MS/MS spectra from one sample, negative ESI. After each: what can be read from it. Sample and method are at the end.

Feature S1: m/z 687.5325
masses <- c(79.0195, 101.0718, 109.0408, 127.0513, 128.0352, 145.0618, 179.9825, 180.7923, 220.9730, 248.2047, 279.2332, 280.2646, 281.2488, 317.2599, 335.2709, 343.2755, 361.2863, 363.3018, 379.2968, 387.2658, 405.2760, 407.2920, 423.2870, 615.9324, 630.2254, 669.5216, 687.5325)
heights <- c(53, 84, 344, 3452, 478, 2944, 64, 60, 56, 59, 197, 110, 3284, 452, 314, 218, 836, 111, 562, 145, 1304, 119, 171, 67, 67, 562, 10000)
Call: Best ion formula, uncertain: C41H71N2O6-. Class: Carboxylic acids and derivatives. Estimated probability 0.89. tR 9.8 min. CE 30.
Peak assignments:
687.5325 = precursor
669.5216 = C41H69N2O5- (H2O lost)
423.2870 = C23H39N2O5-
405.2760 = C23H37N2O4-
387.2658 = C23H35N2O3-
379.2968 = C22H39N2O3-
361.2863 = C22H37N2O2-
343.2755 = C22H35N2O-
335.2709 = C20H35N2O2-
317.2599 = C20H33N2O-
281.2488 = C18H33O2-
279.2332 = C18H31O2-
145.0618 = C5H9N2O3-
128.0352 = C5H6NO3-
127.0513 = C5H7N2O2-
109.0408 = C5H5N2O-

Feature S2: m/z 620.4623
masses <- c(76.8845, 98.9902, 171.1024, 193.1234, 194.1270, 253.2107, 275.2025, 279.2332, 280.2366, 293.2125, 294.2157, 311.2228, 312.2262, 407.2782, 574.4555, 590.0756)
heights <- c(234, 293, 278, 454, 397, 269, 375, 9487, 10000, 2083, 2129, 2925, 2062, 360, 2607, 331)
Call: Not annotated. tR 9.9 min. CE 30.

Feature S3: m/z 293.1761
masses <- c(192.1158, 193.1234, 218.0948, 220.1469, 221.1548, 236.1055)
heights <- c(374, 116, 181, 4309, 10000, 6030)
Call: Precursor ion composition C17H25O4-; no structure assigned. tR 9.9 min. CE 30.
Peak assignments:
236.1055 = C13H16O4-•
221.1548 = C14H21O2- (C3H4O2 lost)
220.1469 = C14H20O2-•

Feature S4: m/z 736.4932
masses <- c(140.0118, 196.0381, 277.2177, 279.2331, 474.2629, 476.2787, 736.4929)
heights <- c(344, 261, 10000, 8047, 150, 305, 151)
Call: Fragments are those of a phosphatidylethanolamine. Mass fits PE 18:2_18:3, C41H72NO8P, as [M-H]-. tR 9.8 min. CE 30.
Peak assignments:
736.4929 = precursor
279.2331 = C18H31O2-
277.2177 = C18H29O2-

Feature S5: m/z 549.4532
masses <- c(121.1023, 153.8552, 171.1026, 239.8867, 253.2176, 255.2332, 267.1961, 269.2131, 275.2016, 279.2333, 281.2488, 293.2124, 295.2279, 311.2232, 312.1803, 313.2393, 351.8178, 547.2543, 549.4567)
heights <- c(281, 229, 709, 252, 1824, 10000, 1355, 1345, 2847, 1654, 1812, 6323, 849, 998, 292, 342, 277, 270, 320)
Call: The ion is C34H61O5-. Class: Fatty Acyls. Estimated probability 0.97. tR 9.8 min. CE 30.
Peak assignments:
549.4567 = precursor
311.2232 = C18H31O4-
295.2279 = C18H31O3-
293.2124 = C18H29O3-
281.2488 = C18H33O2-
279.2333 = C18H31O2-
275.2016 = C18H27O2-
269.2131 = C16H29O3-
267.1961 = C16H27O3-
255.2332 = C16H31O2-
253.2176 = C16H29O2-
171.1026 = C9H15O3-

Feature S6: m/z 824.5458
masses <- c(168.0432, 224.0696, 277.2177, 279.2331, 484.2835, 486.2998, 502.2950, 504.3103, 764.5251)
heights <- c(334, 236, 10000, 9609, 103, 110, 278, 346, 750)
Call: Fragments are those of a phosphatidylcholine. Mass fits PC 18:2_18:3, C44H78NO8P, as [M+HCOO]-. Chain lengths come from the fragments; sn-positions and double-bond positions are open. tR 9.8 min. CE 30.
Peak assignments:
764.5251 = C43H75NO8P- (C2H4O2 lost)
279.2331 = C18H31O2-
277.2177 = C18H29O2-

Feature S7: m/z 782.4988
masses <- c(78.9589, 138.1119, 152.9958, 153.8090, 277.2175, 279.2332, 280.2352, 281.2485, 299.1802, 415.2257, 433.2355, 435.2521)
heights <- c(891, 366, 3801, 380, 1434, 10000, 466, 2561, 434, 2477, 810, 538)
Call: The ion is C42H73NO10P-. Class: Glycerophospholipids. Estimated probability 1.00. tR 9.8 min. CE 30.
Peak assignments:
435.2521 = C21H40O7P-
433.2355 = C21H38O7P-
415.2257 = C21H36O6P-
299.1802 = C23H23-
281.2485 = C18H33O2-
279.2332 = C18H31O2-
277.2175 = C18H29O2-
152.9958 = C3H6O5P-
78.9589 = O3P-

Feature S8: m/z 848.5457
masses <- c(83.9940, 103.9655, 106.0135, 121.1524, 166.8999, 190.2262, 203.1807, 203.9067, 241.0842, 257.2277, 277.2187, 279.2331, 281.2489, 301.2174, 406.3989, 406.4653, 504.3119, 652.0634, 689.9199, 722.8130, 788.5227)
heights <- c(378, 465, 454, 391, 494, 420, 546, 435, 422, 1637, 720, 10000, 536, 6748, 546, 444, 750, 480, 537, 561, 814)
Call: PC 18:2_20:5, C46H78NO8P, [M+HCOO]-; phosphatidylcholine by its class-specific fragments. tR 9.9 min. CE 30.
Peak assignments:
788.5227 = C45H75NO8P- (C2H4O2 lost)
504.3119 = C25H47NO7P-
301.2174 = C20H29O2-
281.2489 = C18H33O2-
279.2331 = C18H31O2-
277.2187 = C18H29O2-
257.2277 = C19H29-
241.0842 = C8H18O6P-
203.1807 = C15H23-

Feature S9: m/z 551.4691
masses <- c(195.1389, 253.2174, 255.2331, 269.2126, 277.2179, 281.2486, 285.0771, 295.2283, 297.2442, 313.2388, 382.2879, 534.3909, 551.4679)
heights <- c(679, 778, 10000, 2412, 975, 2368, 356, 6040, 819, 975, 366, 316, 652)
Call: The ion is C34H63O5-. Class: Fatty Acyls. Estimated probability 1.00. tR 9.9 min. CE 30.
Peak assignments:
551.4679 = precursor
313.2388 = C18H33O4-
297.2442 = C18H33O3-
295.2283 = C18H31O3-
281.2486 = C18H33O2-
277.2179 = C18H29O2-
269.2126 = C16H29O3-
255.2331 = C16H31O2-
253.2174 = C16H29O2-
195.1389 = C12H19O2-

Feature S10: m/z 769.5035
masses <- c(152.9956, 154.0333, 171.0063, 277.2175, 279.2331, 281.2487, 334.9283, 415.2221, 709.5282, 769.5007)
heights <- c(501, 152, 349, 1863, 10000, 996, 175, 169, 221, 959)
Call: [M-H]- of PG 18:2_18:2, C42H75O10P (rule-based lipid annotation). Double-bond positions are not determined. tR 9.8 min. CE 30.
Peak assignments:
769.5007 = precursor
281.2487 = C18H33O2-
279.2331 = C18H31O2-
277.2175 = C18H29O2-
152.9956 = C3H6O5P-

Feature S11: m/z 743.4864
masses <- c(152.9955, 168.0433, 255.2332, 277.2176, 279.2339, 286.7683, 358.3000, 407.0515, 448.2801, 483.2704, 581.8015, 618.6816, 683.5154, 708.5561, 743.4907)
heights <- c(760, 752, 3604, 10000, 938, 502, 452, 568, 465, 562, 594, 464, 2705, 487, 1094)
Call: Head-group and chain ions give phosphatidylglycerol (or its isomer BMP): PG 16:0_18:3, C40H73O10P, [M-H]-. tR 9.9 min. CE 30.
Peak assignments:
743.4907 = precursor
279.2339 = C18H31O2-
277.2176 = C18H29O2-
255.2332 = C16H31O2-
152.9955 = C3H6O5P-

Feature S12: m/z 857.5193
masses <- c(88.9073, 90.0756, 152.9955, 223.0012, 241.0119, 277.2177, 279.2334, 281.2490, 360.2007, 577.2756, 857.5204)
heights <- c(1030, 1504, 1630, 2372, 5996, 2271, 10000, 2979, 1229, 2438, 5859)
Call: phosphatidylinositol; PI 18:2_18:2; C45H79O13P; [M-H]-. tR 9.8 min. CE 30.
Peak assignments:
857.5204 = precursor
281.2490 = C18H33O2-
279.2334 = C18H31O2-
277.2177 = C18H29O2-
241.0119 = C6H10O8P-
223.0012 = C6H8O7P-
152.9955 = C3H6O5P-

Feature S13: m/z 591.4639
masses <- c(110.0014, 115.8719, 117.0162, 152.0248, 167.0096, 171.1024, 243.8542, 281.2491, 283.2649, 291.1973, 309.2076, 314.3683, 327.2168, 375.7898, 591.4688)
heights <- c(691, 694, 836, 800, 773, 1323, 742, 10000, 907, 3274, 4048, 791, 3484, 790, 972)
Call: The ion is C36H63O6-. Class: Fatty Acyls. Estimated probability 0.99. tR 9.8 min. CE 30.
Peak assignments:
591.4688 = precursor
327.2168 = C18H31O5-
309.2076 = C18H29O4-
291.1973 = C18H27O3-
283.2649 = C18H35O2-
281.2491 = C18H33O2-
171.1024 = C9H15O3-

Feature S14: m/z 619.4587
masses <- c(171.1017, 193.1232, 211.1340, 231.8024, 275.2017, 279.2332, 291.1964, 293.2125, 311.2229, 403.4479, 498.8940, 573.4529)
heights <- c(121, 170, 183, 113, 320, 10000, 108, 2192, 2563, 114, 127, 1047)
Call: The ion is C37H63O7-. Class: Fatty Acyls. Another ion of the same compound would help confirm this. Estimated probability 0.94. tR 9.8 min. CE 30.
Peak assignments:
573.4529 = C36H61O5- (CH2O2 lost)
311.2229 = C18H31O4-
293.2125 = C18H29O3-
279.2332 = C18H31O2-

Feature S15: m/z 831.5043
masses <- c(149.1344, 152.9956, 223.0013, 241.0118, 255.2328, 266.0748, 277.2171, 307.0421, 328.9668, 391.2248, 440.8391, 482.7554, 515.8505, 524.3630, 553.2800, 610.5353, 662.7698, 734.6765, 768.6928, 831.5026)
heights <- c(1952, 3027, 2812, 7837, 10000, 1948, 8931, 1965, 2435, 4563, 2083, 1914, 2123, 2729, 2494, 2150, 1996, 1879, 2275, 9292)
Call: PI 16:0_18:3, C43H77O13P, [M-H]-; phosphatidylinositol by its class-specific fragments. Double-bond positions are not determined. tR 9.8 min. CE 30.
Peak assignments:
831.5026 = precursor
610.5353 = C41H70O3-•
553.2800 = C25H46O11P-
524.3630 = C30H53O5P-•
391.2248 = C19H36O6P-
277.2171 = C18H29O2-
255.2328 = C16H31O2-
241.0118 = C6H10O8P-
223.0013 = C6H8O7P-
152.9956 = C3H6O5P-
149.1344 = C11H17-

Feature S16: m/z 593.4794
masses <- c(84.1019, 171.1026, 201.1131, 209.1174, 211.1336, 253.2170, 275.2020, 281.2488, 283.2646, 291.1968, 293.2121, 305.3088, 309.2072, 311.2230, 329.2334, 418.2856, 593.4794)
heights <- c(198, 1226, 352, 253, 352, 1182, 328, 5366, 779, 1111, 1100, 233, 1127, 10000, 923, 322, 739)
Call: The ion is C36H65O6-. Class: Fatty Acyls. Estimated probability 1.00. tR 9.8 min. CE 30.
Peak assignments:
593.4794 = precursor
329.2334 = C18H33O5-
311.2230 = C18H31O4-
309.2072 = C18H29O4-
293.2121 = C18H29O3-
291.1968 = C18H27O3-
283.2646 = C18H35O2-
281.2488 = C18H33O2-
253.2170 = C16H29O2-
171.1026 = C9H15O3-

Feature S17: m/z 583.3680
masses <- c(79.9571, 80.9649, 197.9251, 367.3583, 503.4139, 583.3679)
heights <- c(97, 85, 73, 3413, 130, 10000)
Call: C32H55O7S-; most likely C32H56O7S as [M-H]-. No structure assigned. Estimated probability 0.92. tR 9.9 min. CE 30.
Structure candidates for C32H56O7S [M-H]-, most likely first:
CCCCCCCCCCCCCCCCCCCCCCCC(=O)OCCc1ccc(O)c(OS(=O)(=O)O)c1 (in silico) (0.11)
CCCCCCCCCCCCCCCCCCCCCCCC(=O)OCCc1ccc(OS(=O)(=O)O)c(O)c1 (in silico) (0.03)
other (0.86)
Peak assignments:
583.3679 = precursor
367.3583 = C24H47O2-

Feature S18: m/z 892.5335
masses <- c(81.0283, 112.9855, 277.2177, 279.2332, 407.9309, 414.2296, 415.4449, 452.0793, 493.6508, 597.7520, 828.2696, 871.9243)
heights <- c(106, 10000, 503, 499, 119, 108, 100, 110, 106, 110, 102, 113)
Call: The ion is C46H80NNaO12P-. Another ion of the same compound would help confirm this. Estimated probability 0.96. tR 9.9 min. CE 30.
Peak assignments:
279.2332 = C18H31O2-
277.2177 = C18H29O2-
112.9855 = C2H2NaO4-

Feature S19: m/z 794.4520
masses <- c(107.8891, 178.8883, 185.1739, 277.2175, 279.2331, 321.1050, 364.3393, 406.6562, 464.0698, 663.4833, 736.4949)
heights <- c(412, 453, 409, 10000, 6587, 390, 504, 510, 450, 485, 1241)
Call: No annotation. tR 9.8 min. CE 30.

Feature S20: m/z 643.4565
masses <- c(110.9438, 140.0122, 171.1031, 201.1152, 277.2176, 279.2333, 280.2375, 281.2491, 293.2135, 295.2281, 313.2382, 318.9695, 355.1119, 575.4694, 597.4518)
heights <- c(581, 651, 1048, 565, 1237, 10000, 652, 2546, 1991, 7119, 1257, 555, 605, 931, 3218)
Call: The ion is C37H64NaO7-. Class: Fatty Acyls. Another ion of the same compound would help confirm this. Estimated probability 0.96. tR 9.8 min. CE 30.
Peak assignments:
597.4518 = C36H62NaO5- (CH2O2 lost)
575.4694 = C36H63O5- (CHNaO2 lost)
313.2382 = C18H33O4-
295.2281 = C18H31O3-
293.2135 = C18H29O3-
281.2491 = C18H33O2-
279.2333 = C18H31O2-
277.2176 = C18H29O2-
171.1031 = C9H15O3-

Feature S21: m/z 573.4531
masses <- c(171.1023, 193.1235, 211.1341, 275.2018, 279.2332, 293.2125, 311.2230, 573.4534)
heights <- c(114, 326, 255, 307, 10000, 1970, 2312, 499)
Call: The ion is C36H61O5-. Class: Fatty Acyls. Estimated probability 1.00. tR 9.8 min. CE 30.
Peak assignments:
573.4534 = precursor
311.2230 = C18H31O4-
293.2125 = C18H29O3-
279.2332 = C18H31O2-

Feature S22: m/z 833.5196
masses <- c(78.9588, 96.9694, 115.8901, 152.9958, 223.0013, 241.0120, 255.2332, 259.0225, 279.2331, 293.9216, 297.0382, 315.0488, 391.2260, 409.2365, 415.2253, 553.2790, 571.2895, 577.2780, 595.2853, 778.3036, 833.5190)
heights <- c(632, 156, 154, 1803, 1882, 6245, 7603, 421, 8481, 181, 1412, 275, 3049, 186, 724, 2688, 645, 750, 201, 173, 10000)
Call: phosphatidylinositol; PI 16:0_18:2; C43H79O13P; [M-H]-. Double-bond positions are not determined. tR 9.9 min. CE 30.
Peak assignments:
833.5190 = precursor
577.2780 = C27H46O11P-
571.2895 = C25H48O12P-
553.2790 = C25H46O11P-
415.2253 = C21H36O6P-
391.2260 = C19H36O6P-
297.0382 = C9H14O9P-
279.2331 = C18H31O2-
259.0225 = C6H12O9P-
255.2332 = C16H31O2-
241.0120 = C6H10O8P-
223.0013 = C6H8O7P-
152.9958 = C3H6O5P-
78.9588 = O3P-

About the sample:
Organism or sample type: Helicoverpa armigera
MS platform: Thermo Fusion Tribrid Orbitrap
Study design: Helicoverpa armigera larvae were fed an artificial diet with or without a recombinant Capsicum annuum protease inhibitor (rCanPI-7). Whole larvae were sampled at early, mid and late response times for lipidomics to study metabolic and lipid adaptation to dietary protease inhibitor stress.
This injection: time: mid response (12-24 h); material: whole larvae; medium: artificial diet; method: negative mode; treatment: artificial diet with rCanPI-7 protease inhibitor
Dataset: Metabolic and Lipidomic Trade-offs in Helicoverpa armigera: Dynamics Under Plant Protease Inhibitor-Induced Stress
